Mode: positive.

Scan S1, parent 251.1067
107.0492 (100, C7H7O+ loss of C10H8O), 251.1063 (65, C17H15O2+ (precursor)), 157.0648 (18, C11H9O+ loss of C6H6O), 233.0962 (17, C17H13O+ loss of H2O), 236.0832 (9), 158.0727 (8), 218.0731 (4)
What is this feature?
Composition C17H15O2+; not identified further. Estimated probability 0.99. RT = 3.1 min

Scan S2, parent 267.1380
107.0491 (100, C7H7O+ loss of C11H12O), 133.0649 (26, C9H9O+ loss of C9H10O), 147.0802 (14, C10H11O+ loss of C8H8O), 267.1381 (13, C18H19O2+ (precursor)), 159.0803 (12, C11H11O+ loss of C7H8O), 121.0649 (10, C8H9O+ loss of C10H10O), 79.0542 (4, C6H7+ loss of C12H12O2), 121.1012 (4, C9H13+ loss of C9H6O2)
What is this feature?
Composition C18H19O2+; not identified further. Estimated probability 1.00. RT = 3.7 min

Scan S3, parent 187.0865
187.0866 (100, C11H11N2O+ (precursor)), 146.0601 (41, C9H8NO+ loss of C2H3N), 144.0809 (11, C10H10N+ loss of HNCO), 118.0653 (10, C8H8N+ loss of C3H3NO), 128.9511 (7), 101.0602 (7), 70.0653 (6), 84.9601 (6), 79.0061 (5, C4HNO+•)
Annotation?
Composition C11H11N2O+; not identified further. Estimated probability 0.99. RT = 1.0 min

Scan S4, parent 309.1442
160.0759 (100, C10H10NO+ loss of C5H11NO4), 309.1451 (23, C15H21N2O5+ (precursor)), 201.1026 (20, C12H13N2O+ loss of C3H8O4), 144.0656 (11, C6H10NO3+ loss of C9H11NO2), 291.1342 (10, C15H19N2O4+ loss of H2O), 265.1194 (7), 274.1086 (7), 262.1082 (6, C14H16NO4+ loss of CH5NO), 161.0799 (6)
Which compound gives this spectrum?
Ion C15H21N2O5+, likely [M+H]+ of C15H20N2O5; structure open. Likely class: Indoles and derivatives. Estimated probability 0.96. RT = 0.4 min

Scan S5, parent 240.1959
240.1960 (100, C14H26NO2+ (precursor)), 194.1903 (77, C13H24N+ loss of CH2O2), 95.0855 (58, C7H11+ loss of C7H15NO2), 121.1014 (35, C9H13+ loss of C5H13NO2), 81.0702 (30, C6H9+ loss of C8H17NO2), 69.0701 (26, C5H9+ loss of C9H17NO2), 83.0857 (25, C6H11+ loss of C8H15NO2), 177.1641 (25, C13H21+ loss of CH5NO2), 97.1012 (24, C7H13+ loss of C7H13NO2), 93.0701 (20, C7H9+ loss of C7H17NO2), 57.0703 (18, C4H9+ loss of C10H17NO2), 124.1119 (16, C8H14N+ loss of C6H12O2), 138.1279 (14, C9H16N+ loss of C5H10O2), 67.0545 (14, C5H7+ loss of C9H19NO2), 109.1016 (14, C8H13+ loss of C6H13NO2), 195.1751 (13, C13H23O+ loss of CH3NO), 107.0857 (12, C8H11+ loss of C6H15NO2), 55.0549 (12, C4H7+ loss of C10H19NO2), 71.0860 (11, C5H11+ loss of C9H15NO2), 135.1167 (11, C10H15+ loss of C4H11NO2), 152.1437 (9, C10H18N+ loss of C4H8O2), 79.0546 (8, C6H7+ loss of C8H19NO2), 97.0653 (8, C6H9O+ loss of C8H17NO), 111.1169 (8, C8H15+ loss of C6H11NO2), 100.0757 (8, C5H10NO+ loss of C9H16O), 212.2010 (7, C13H26NO+ loss of CO), 111.0807 (7, C7H11O+ loss of C7H15NO), 204.1734 (7), 195.1931 (7)
Best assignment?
Composition C14H26NO2+; not identified further. Estimated probability 1.00. RT = 4.7 min.
Ranked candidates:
- 14-amino-14-oxotetradecanoic acid, NC(=O)CCCCCCCCCCCCC(=O)O as [M+H-H2O]+ (in silico) 0.11
- azacyclopentadecane-2,15-dione, O=C1CCCCCCCCCCCCC(=O)N1 as [M+H]+ 0.09
- 13-cyanotridecanoic acid, N#CCCCCCCCCCCCCC(=O)O as [M+H]+ 0.05
- not listed 0.75

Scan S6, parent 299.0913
253.0860 (100, C16H13O3+ loss of CH2O2), 299.0914 (79, C17H15O5+ (precursor)), 257.0809 (51, C15H13O4+ loss of C2H2O), 225.0911 (36, C15H13O2+ loss of C2H2O3), 271.0963 (15), 211.0756 (9, C14H11O2+ loss of C3H4O3), 281.0808 (9), 254.0893 (8), 207.0803 (4, C15H11O+ loss of C2H4O4)
What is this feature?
Level 3: related to the [M+H]+ ion of Isoxepac, O=C(O)Cc1ccc2c(c1)C(=O)c1ccccc1CO2, with +CH2O (+30.0106 Da). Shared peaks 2, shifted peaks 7. Ion C17H15O5+, neutral C17H14O5. Treat the relationship as a lead only. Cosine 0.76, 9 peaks. RT = 3.2 min

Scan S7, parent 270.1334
121.0648 (100, C8H9O+ loss of C5H11NO4), 252.1232 (78, C13H18NO4+ loss of H2O), 270.1343 (15, C13H20NO5+ (precursor)), 132.0655 (15, C5H10NO3+ loss of C8H10O2), 253.1267 (7)
What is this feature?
Ion C13H20NO5+, likely [M+H]+ of C13H19NO5; structure open. Estimated probability 0.98. RT = 0.4 min

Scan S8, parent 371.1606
174.0548 (100, C10H8NO2+ loss of C10H15NO3), 354.1341 (47, C20H20NO5+ loss of NH3), 146.0602 (39, C9H8NO+), 159.0681 (19, C10H9NO+•), 175.0750 (14, C11H11O2+ loss of C9H12N2O3), 336.1229 (12, C20H18NO4+ loss of H2O + NH3), 149.0601 (12, C9H9O2+), 195.0652 (8, C10H11O4+ loss of C10H12N2O), 332.0736 (8), 164.1052 (8), 101.0420 (7), 62.0293 (6)
Best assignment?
Composition C20H23N2O5+; not identified further. Estimated probability 0.90. RT = 2.8 min

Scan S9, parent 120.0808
120.0808 (100, C8H10N+ (precursor)), 103.0542 (31, C8H7+ loss of NH3), 93.0699 (11, C7H9+ loss of HCN), 91.0543 (4, C7H7+ loss of CH3N), 95.0491 (2), 104.0575 (1)
What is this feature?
Composition C8H10N+; not identified further. May be an in-source fragment. Estimated probability 1.00. RT = 0.5 min

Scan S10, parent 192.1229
192.1231 (100, C8H18NO4+ (precursor)), 87.0442 (14, C4H7O2+ loss of C4H11NO2), 60.0813 (13, C3H10N+ loss of C5H8O4), 128.0708 (6, C6H10NO2+ loss of C2H8O2), 174.1130 (4, C8H16NO3+ loss of H2O), 146.1175 (4, C7H16NO2+ loss of CH2O2), 146.0812 (2, C6H12NO3+ loss of C2H6O), 114.0914 (2, C6H12NO+ loss of C2H6O3), 187.9280 (2), 186.9296 (1), 132.1016 (1, C6H14NO2+ loss of C2H4O2), 174.0764 (1), 176.0702 (1), 174.1489 (1), 69.0340 (1, C4H5O+ loss of C4H13NO3), 74.0605 (1, C3H8NO+ loss of C5H10O3), 101.0598 (1, C5H9O2+ loss of C3H9NO2), 86.0601 (1, C4H8NO+ loss of C4H10O3), 58.0657 (1, C3H8N+ loss of C5H10O4), 156.9751 (1), 71.0495 (1, C4H7O+ loss of C4H11NO3), 72.0812 (1, C4H10N+ loss of C4H8O4), 102.0554 (1, C4H8NO2+ loss of C4H10O2), 116.0703 (1, C5H10NO2+ loss of C3H8O2), 130.0862 (1, C6H12NO2+ loss of C2H6O2), 82.0655 (1, C5H8N+ loss of C3H10O4), 138.0917 (1, C8H12NO+ loss of 3 H2O), 70.0654 (1, C4H8N+ loss of C4H10O4), 133.0640 (1), 115.0388 (1, C5H7O3+ loss of C3H11NO), 84.0808 (1, C5H10N+ loss of C3H8O4), 174.9858 (1), 60.0450 (1, C2H6NO+ loss of C6H12O3), 156.1026 (1, C8H14NO2+ loss of 2 H2O), 62.0605 (1, C2H8NO+ loss of C6H10O3), 98.0602 (1, C5H8NO+ loss of C3H10O3)
What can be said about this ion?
Composition C8H18NO4+; not identified further. Estimated probability 1.00. RT = 0.3 min

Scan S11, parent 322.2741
262.2532 (100, C18H32N+ loss of C2H4O2), 263.2556 (11), 95.0856 (10, C7H11+), 93.0698 (10, C7H9+), 94.0650 (9, C6H8N+), 81.0701 (9, C6H9+), 60.0448 (9, C2H6NO+), 322.2733 (9, C20H36NO2+ (precursor)), 119.0856 (8, C9H11+), 121.1012 (7, C9H13+), 250.2521 (7, C17H32N+ loss of C3H4O2), 67.0547 (6, C5H7+), 133.1007 (6, C10H13+ loss of C10H23NO2), 304.2618 (5), 55.0548 (5, C4H7+), 105.0694 (5, C8H9+), 95.0731 (5), 91.0544 (5, C7H7+), 152.1593 (5), 96.0810 (5, C6H10N+), 79.0545 (4, C6H7+), 69.0704 (4, C5H9+), 71.0851 (4, C5H11+)
What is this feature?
Composition C20H36NO2+; not identified further. Estimated probability 1.00. RT = 6.4 min

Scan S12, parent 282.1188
246.0977 (100, C10H16NO6+ loss of 2 H2O), 264.1095 (37), 228.0871 (35, C10H14NO5+ loss of 3 H2O), 121.0648 (30, C8H9O+ loss of C2H11NO7), 144.0656 (24, C6H10NO3+ loss of C4H10O5), 210.0762 (21, C10H12NO4+ loss of H8O4), 150.0778 (18), 114.0551 (17, C5H8NO2+ loss of C5H12O6), 136.0617 (17), 132.0658 (14, C5H10NO3+ loss of C5H10O5), 101.0598 (11, C5H9O2+ loss of C5H11NO6), 182.0813 (9, C9H12NO3+ loss of CH8O5), 186.0768 (9, C8H12NO4+ loss of C2H8O4), 198.9854 (8), 168.0655 (7, C8H10NO3+ loss of C2H10O5), 55.0547 (7, C4H7+), 122.0597 (7, C7H8NO+ loss of C3H12O7), 81.0336 (6, C5H5O+), 246.0746 (6), 152.0709 (6, C8H10NO2+ loss of C2H10O6), 84.0443 (6, C4H6NO+ loss of C6H14O7), 85.0288 (6, C4H5O2+ loss of C6H15NO6), 96.0445 (6, C5H6NO+ loss of C5H14O7), 150.0558 (5, C8H8NO2+ loss of C2H12O6), 87.0442 (5, C4H7O2+ loss of C6H13NO6), 174.0764 (5, C7H12NO4+ loss of C3H8O4), 265.1169 (5), 72.0445 (5, C3H6NO+), 247.1011 (5), 126.0548 (5, C6H8NO2+ loss of C4H12O6), 180.0653 (4, C9H10NO3+ loss of CH10O5), 69.0338 (4, C4H5O+)
Annotation?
Ion C10H20NO8+, likely [M+H]+ of C10H19NO8; structure open. Estimated probability 0.95. RT = 0.3 min

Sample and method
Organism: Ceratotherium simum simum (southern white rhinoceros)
Mass spectrometer: Q Exactive
This injection: health: healthy; method: C18 reverse phase, positive ESI, Q Exactive; setting: zoo; sex: female; extract: methanol-water (1:1); latitude and longitude as deposited: 32.88 N, 117.23 W; material: feces
Project: SD Zoo - Rhino fecal samples 2019
Tags: Rhino, fecal
